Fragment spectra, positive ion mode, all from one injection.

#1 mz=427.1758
165.0180 100 C8H5O4+
285.0754 24 C16H13O5+
289.1064 24 C16H17O5+
147.0440 22 C9H7O2+
183.0290 18 C8H7O5+
271.0963 10 C16H15O4+
166.0220 10
191.0348 6 C10H7O4+
179.0322 5
286.0764 4
-> Ion formula probably C24H27O7+. Confidence 0.69. Elutes at 386 s.

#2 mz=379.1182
165.0181 100 C8H5O4+
273.0750 23 C15H13O5+
107.0493 18 C7H7O+
183.0291 17 C8H7O5+
285.0743 14
166.0230 10
147.0423 7
153.0172 5
275.1257 5
-> Ion C22H19O6+, likely [M+H]+ of C22H18O6; structure open. Likely class: Diarylheptanoids. Confidence 0.97. Elutes at 356 s.
Ranked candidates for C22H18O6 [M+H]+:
- Phelligrin A, O=C1CC(c2ccc(O)cc2)Oc2cc(O)c(Cc3ccccc3O)c(O)c21 (0.13)
- O=C1CC(c2ccc(O)cc2)Oc2c(Cc3ccccc3O)c(O)cc(O)c21 (in silico) (0.04)
- none of these (0.83)

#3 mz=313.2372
107.0862 100 C8H11+
93.0707 95 C7H9+
95.0862 88 C7H11+
105.0702 80 C8H9+
121.1016 75 C9H13+
135.1171 70 C10H15+
133.1006 69 C10H13+
147.1162 63 C11H15+
119.0855 59 C9H11+
145.1014 57 C11H13+
91.0554 56
131.0852 55 C10H11+
149.1327 54 C11H17+
173.1322 46
81.0708 44 C6H9+
109.1015 42 C8H13+
79.0556 42
159.1172 34 C12H15+
-> Composition C18H33O4+; not identified further. Confidence 1.00. Elutes at 362 s.

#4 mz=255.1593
195.1379 100 C12H19O2+ loss of C2H4O2
109.1013 95 C8H13+
149.1333 90 C11H17+
167.1425 73 C11H19O+ loss of C3H4O3
137.0961 68 C9H13O+
151.1484 67 C11H19+
139.0752 64 C8H11O2+
125.0961 42 C8H13O+
135.0811 40 C9H11O+
107.0855 39 C8H11+
111.0813 31 C7H11O+
191.1424 22 C13H19O+ loss of CH2O2 + H2O
95.0856 21 C7H11+
121.1005 20 C9H13+
153.0882 20
123.1182 19
119.0849 18 C9H11+
177.1288 15
-> Composition C14H23O4+; not identified further. Confidence 1.00. Elutes at 332 s.

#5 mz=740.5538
309.2793 100 C20H37O2+
310.2833 20
184.0748 9
133.0862 4 C6H13O3+
724.5302 4
-> Ion C38H78NO12+, likely [M+NH4]+ of C38H74O12; structure open. Likely class: Fatty Acyls. Confidence 0.95. Elutes at 537 s.
Ranked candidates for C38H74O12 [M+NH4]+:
- CCCCCCCCC=CCCCCCCCC(=O)OCCOCCOCCOCCOCCOCCOCCOCCOCCOCCO (in silico) (0.22)
- none of these (0.78)

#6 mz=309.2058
165.0909 100 C10H13O2+
123.0792 16
193.1223 14 C12H17O2+
151.1123 14 C10H15O+
166.0955 13
131.0863 8 C10H11+
263.2006 7 C17H27O2+ loss of CH2O2
167.1021 7
107.0862 6 C8H11+
163.1097 6
121.0962 6
147.1151 6
79.0551 5 C6H7+
-> Composition C18H29O4+; not identified further. Confidence 0.92. Elutes at 419 s.

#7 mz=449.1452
287.0914 100 C16H15O5+
167.0332 35 C8H7O4+
147.0438 24 C9H7O2+
288.0926 15
-> Ion C22H25O10+, likely [M+H]+ of C22H24O10; structure open. Likely class: Flavonoids. Confidence 1.00. Elutes at 252 s.
Ranked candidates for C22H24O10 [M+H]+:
- Sakuranin, COc1cc2c(c(OC3OC(CO)C(O)C(O)C3O)c1)C(=O)CC(c1ccc(O)cc1)O2 (0.35)
- COc1cc(O)c2c(c1)OC(c1ccc(OC3OC(CO)C(O)C(O)C3O)cc1)CC2=O (0.12)
- none of these (0.53)

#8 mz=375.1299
243.0880 100 C12H11N4O2+
375.1303 20 precursor
357.1230 19
172.0882 19 C12H12O+•
216.0780 19 C13H12O3+•
244.0910 12
137.0600 11 C8H9O2+
214.0953 8
265.0860 7
179.0319 6
257.0940 5
-> Ion C17H19N4O6+, likely [M+H]+ of C17H18N4O6; structure open. Likely class: Pteridines and derivatives. Confidence 0.95. Elutes at 203 s.
Ranked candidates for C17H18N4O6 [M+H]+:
- Cc1cc2nc3c(=O)[nH]c(=O)nc-3n(CC(O)C(O)C(=O)CO)c2cc1C (0.27)
- Cc1cc2nc3c(=O)[nH]c(=O)nc-3n(CC3OC(O)C(O)C3O)c2cc1C (0.06)
- none of these (0.67)

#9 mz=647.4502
335.2192 100 C18H32NaO4+
336.2227 20
337.2339 17 C18H34NaO4+
333.2027 4 C18H30NaO4+
-> Composition C36H64NaO8+; not identified further. Confidence 0.98. Elutes at 384 s.

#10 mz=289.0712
153.0179 100 C7H5O4+
215.0697 71 C13H11O3+ loss of C2H2O3
149.0229 62 C8H5O3+
107.0498 30 C7H7O+
243.0659 13 C14H11O4+ loss of CH2O2
197.0581 10
216.0742 10
150.0264 8
242.0578 8
167.0318 7
121.0305 7
154.0226 6
119.0490 5 C8H7O+
271.0582 5
169.0663 5
187.0744 5
136.0610 4
135.0439 4 C8H7O2+
-> Neutral formula C15H12O6 ([M+H]+); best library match Dihydrokaempferol, SMILES O=C1c2c(O)cc(O)cc2OC(c2ccc(O)cc2)C1O. Compound class: Phenylpropanoids and polyketides > Flavonoids. Elutes at 244 s.

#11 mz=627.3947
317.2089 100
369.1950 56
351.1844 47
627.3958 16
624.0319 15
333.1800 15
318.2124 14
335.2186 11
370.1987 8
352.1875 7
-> Unknown. Elutes at 439 s.

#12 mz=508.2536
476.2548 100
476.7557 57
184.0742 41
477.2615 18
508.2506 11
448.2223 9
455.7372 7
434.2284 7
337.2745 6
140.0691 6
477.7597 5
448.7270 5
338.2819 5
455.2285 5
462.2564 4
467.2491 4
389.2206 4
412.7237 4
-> Not annotated. Elutes at 409 s.

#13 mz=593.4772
279.2317 100 C18H31O2+
183.1376 39 C11H19O2+
280.2347 22
251.2364 20 C17H31O+
297.2418 19 C18H33O3+
261.2210 18 C18H29O+
95.0855 11 C7H11+
137.1333 9 C10H17+
123.1168 9 C9H15+
135.1167 9 C10H15+
109.1013 9 C8H13+
151.1480 8 C11H19+
125.0959 8 C8H13O+
169.1584 7 C11H21O+
121.1013 7 C9H13+
243.2104 7 C18H27+
81.0712 6
97.1009 6 C7H13+
-> Composition C36H65O6+; not identified further. Confidence 0.99. Elutes at 455 s.

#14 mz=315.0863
179.0340 100 C9H7O4+
153.0541 25 C8H9O3+
107.0496 25 C7H7O+
241.0859 18 C15H13O3+ loss of C2H2O3
269.0800 8 C16H13O4+ loss of CH2O2
149.0612 8
175.0405 8
137.0207 8
180.0371 7
297.0793 5
197.0478 5
151.0325 5
-> Ion C17H15O6+, likely [M+H]+ of C17H14O6; structure open. Likely class: Flavonoids. Confidence 0.94. Elutes at 196 s.
Ranked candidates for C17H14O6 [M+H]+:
- CC(=O)c1cc(O)c2c(c1)OC(c1ccc(O)cc1)C(O)C2=O (0.21)
- none of these (0.79)

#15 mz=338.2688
296.2591 100 C18H34NO2+ loss of C2H2O
338.2675 31 precursor
278.2454 22
81.0726 17
95.0873 16
100.1132 14
297.2615 13
109.1021 13 C8H13+
212.1669 12
194.1539 11 C12H20NO+
149.1318 11 C11H17+
140.1456 11
279.2479 10
135.1172 9 C10H15+
207.0999 8
123.1175 8 C9H15+
114.1275 6 C7H16N+
261.2218 6 C18H29O+ loss of C2H7NO2
-> Composition C20H36NO3+; not identified further. Another ion of the same compound would help confirm this. Confidence 0.96. Elutes at 453 s.

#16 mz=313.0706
180.0053 100
313.0710 51 precursor
198.0161 28 C8H6O6+•
298.0473 15 C16H10O6+•
280.0362 10
181.0089 8
195.0283 6 C9H7O5+
-> Ion C17H13O6+, likely [M+H]+ of C17H12O6; structure open. Confidence 1.00. Elutes at 316 s.
Ranked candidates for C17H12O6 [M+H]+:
- Betavulgarin, COc1c2c(cc3occ(-c4ccccc4O)c(=O)c13)OCO2 (0.49)
- none of these (0.51)

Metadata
Source given for the study: food metagenome
MS platform: maXis
Run details: material: Grain_mixtures_zoo_foods_other_plant; food category: food_source_complex; setting: solid material, frozen; method: C18 reverse phase UHPLC, ESI positive, Bruker maXis impact HD; extract: ethanol-water (19:1)
Data set: GFOP - Food - Beverage - Data set 1
Keywords: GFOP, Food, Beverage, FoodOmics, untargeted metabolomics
